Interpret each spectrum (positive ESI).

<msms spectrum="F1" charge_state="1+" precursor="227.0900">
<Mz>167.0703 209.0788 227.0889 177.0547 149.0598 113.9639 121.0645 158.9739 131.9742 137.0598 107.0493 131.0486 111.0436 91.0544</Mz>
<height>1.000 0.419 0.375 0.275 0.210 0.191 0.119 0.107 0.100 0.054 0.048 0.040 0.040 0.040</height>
<ion>"C9H11O3+" "" "C11H15O5+ (precursor)" "C10H9O3+" "C9H9O2+" "" "C8H9O+" "" "" "C8H9O2+" "C7H7O+" "C9H7O+" "C6H7O2+" "C7H7+"</ion>
</msms>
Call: Likely formula C11H14O5 ([M+H]+, ion C11H15O5+). Estimated probability 0.94. Retention time: 0.5 min.

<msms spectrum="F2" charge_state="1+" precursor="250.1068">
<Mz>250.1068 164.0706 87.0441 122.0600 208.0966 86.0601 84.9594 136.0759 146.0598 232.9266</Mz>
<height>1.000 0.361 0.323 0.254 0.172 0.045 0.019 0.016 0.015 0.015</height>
<ion>"C13H16NO4+ (precursor)" "C9H10NO2+" "C4H7O2+" "C7H8NO+" "C11H14NO3+" "C4H8NO+" "" "C8H10NO+" "C9H8NO+" ""</ion>
</msms>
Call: Ion formula C13H16NO4+; adduct and structure open. Estimated probability 0.98. Retention time: 0.5 min.

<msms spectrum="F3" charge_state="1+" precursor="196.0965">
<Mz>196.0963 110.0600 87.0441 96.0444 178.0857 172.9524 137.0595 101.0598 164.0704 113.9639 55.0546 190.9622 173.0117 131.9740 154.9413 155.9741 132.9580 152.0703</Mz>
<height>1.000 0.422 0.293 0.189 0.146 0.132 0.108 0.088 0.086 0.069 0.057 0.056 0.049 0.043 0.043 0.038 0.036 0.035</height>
<ion>"C10H14NO3+ (precursor)" "C6H8NO+" "C4H7O2+" "C5H6NO+" "C10H12NO2+" "" "C8H9O2+" "C5H9O2+" "C9H10NO2+" "" "C4H7+" "" "" "" "" "" "" "C8H10NO2+"</ion>
</msms>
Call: Likely formula C10H13NO3 ([M+H]+, ion C10H14NO3+). Estimated probability 0.84. Retention time: 0.4 min.

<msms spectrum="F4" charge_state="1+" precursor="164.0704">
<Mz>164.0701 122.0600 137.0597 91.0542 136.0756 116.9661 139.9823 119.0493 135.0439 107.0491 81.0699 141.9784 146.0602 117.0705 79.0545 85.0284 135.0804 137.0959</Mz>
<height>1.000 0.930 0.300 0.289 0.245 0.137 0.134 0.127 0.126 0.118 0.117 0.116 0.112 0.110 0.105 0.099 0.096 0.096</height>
<ion>"C9H10NO2+ (precursor)" "C7H8NO+" "C8H9O2+" "C7H7+" "C8H10NO+" "" "" "C8H7O+" "C8H7O2+" "C7H7O+" "C6H9+" "" "C9H8NO+" "" "C6H7+" "C4H5O2+" "" ""</ion>
</msms>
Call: Ion formula C9H10NO2+; adduct and structure open. Estimated probability 0.96. Retention time: 0.6 min.

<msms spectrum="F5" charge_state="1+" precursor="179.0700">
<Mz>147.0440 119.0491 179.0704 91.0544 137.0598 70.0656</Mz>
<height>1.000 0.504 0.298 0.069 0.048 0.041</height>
<ion>"C9H7O2+" "C8H7O+" "C10H11O3+ (precursor)" "C7H7+" "C8H9O2+" ""</ion>
</msms>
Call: Ion formula C10H11O3+; adduct and structure open. Estimated probability 1.00. Retention time: 0.4 min.
Possible structures for C10H10O3 [M+H]+ (probability): Methyl 4-hydroxycinnamate, COC(=O)C=Cc1ccc(O)cc1 (0.30); Coniferyl aldehyde, COc1cc(C=CC=O)ccc1O (0.12); something else (0.58)

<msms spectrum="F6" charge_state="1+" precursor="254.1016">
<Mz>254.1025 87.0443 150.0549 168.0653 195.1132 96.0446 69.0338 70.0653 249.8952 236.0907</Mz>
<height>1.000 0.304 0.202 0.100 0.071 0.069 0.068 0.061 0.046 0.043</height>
<ion>"C12H16NO5+ (precursor)" "C4H7O2+" "C8H8NO2+" "C8H10NO3+" "" "C5H6NO+" "C4H5O+" "C4H8N+" "" "C12H14NO4+"</ion>
</msms>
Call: Tentative composition C12H16NO5+. Estimated probability 0.88. Retention time: 0.4 min.

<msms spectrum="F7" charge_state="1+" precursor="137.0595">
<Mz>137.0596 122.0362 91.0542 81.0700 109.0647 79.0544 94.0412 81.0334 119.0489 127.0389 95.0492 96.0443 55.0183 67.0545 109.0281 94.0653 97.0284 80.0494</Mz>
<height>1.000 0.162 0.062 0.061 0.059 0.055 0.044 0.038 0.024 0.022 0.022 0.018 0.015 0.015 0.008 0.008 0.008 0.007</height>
<ion>"C8H9O2+ (precursor)" "C7H6O2+•" "C7H7+" "C6H9+" "C7H9O+" "C6H7+" "C6H6O+•" "C5H5O+" "C8H7O+" "" "C6H7O+" "" "C3H3O+" "C5H7+" "C6H5O2+" "" "C5H5O2+" ""</ion>
</msms>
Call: Ion formula C8H9O2+; adduct and structure open. Estimated probability 1.00. Retention time: 0.4 min.

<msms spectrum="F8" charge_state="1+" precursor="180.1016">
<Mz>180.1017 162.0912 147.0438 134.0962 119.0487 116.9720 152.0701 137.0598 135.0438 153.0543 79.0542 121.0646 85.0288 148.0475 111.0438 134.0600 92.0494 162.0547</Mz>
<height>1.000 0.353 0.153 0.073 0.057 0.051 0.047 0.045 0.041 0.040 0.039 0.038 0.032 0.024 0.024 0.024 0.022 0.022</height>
<ion>"C10H14NO2+ (precursor)" "C10H12NO+" "" "C9H12N+" "C8H7O+" "" "C8H10NO2+" "C8H9O2+" "C8H7O2+" "" "C6H7+" "C8H9O+" "C4H5O2+" "" "C6H7O2+" "C8H8NO+" "C6H6N+" ""</ion>
</msms>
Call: Likely formula C10H13NO2 ([M+H]+, ion C10H14NO2+). Estimated probability 0.91. Retention time: 0.5 min.
Possible structures for C10H13NO2 [M+H]+ (probability): fusaric acid, CCCCc1ccc(C(=O)O)nc1 (0.46); something else (0.54)

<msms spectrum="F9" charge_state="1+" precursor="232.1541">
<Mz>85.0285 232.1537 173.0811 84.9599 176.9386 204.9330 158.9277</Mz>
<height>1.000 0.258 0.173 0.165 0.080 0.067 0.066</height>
<ion>"C4H5O2+" "C11H22NO4+ (precursor)" "C8H13O4+" "" "" "" ""</ion>
</msms>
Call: acylcarnitine; CAR 4:0; C11H21NO4; [M+H]+. Retention time: 0.6 min.

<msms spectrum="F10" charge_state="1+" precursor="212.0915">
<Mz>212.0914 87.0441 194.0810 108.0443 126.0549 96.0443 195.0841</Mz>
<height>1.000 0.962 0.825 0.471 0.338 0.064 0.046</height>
<ion>"C10H14NO4+ (precursor)" "C4H7O2+" "C10H12NO3+" "C6H6NO+" "C6H8NO2+" "C5H6NO+" ""</ion>
</msms>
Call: Ion formula C10H14NO4+; adduct and structure open. Estimated probability 0.99. Retention time: 0.4 min.
Possible structures for C10H13NO4 [M+H]+ (probability): 4-[2-formyl-5-(hydroxymethyl)pyrrol-1-yl]butanoic acid, O=Cc1ccc(CO)n1CCCC(=O)O (0.16); 4-[5-hydroxy-2-(hydroxymethyl)pyridin-1-ium-1-yl]butanoate, O=C([O-])CCC[n+]1cc(O)ccc1CO (0.08); 4-(3-hydroxy-2-methyl-4-oxo-1-pyridinyl)butanoic acid, Cc1c(O)c(=O)ccn1CCCC(=O)O (0.03); something else (0.73)

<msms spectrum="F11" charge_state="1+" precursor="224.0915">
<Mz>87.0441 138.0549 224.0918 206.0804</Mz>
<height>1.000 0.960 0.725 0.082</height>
<ion>"C4H7O2+" "C7H8NO2+" "C11H14NO4+ (precursor)" "C11H12NO3+"</ion>
</msms>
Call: Likely formula C11H13NO4 ([M+H]+, ion C11H14NO4+). Estimated probability 0.86. Retention time: 0.4 min.

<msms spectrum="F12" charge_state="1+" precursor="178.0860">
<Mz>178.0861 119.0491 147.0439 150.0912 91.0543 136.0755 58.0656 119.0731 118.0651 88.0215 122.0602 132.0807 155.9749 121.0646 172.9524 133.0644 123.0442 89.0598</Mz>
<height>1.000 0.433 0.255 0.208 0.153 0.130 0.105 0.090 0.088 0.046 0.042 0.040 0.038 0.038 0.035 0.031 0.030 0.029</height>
<ion>"C10H12NO2+ (precursor)" "C8H7O+" "C9H7O2+" "C9H12NO+" "C7H7+" "C8H10NO+" "C3H8N+" "C8H9N+•" "C8H8N+" "" "C7H8NO+" "C9H10N+" "" "C8H9O+" "" "C9H9O+" "C7H7O2+" ""</ion>
</msms>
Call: Ion formula C10H12NO2+; adduct and structure open. Estimated probability 1.00. Retention time: 0.5 min.

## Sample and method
Instrument: Q Exactive
Preparation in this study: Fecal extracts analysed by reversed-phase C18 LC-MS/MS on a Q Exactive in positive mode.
Run details: run type: medium control
Study: ONR Primary - Rat - fecal
Tags: ONR, Stool, metabolomics, sleep, GNPS
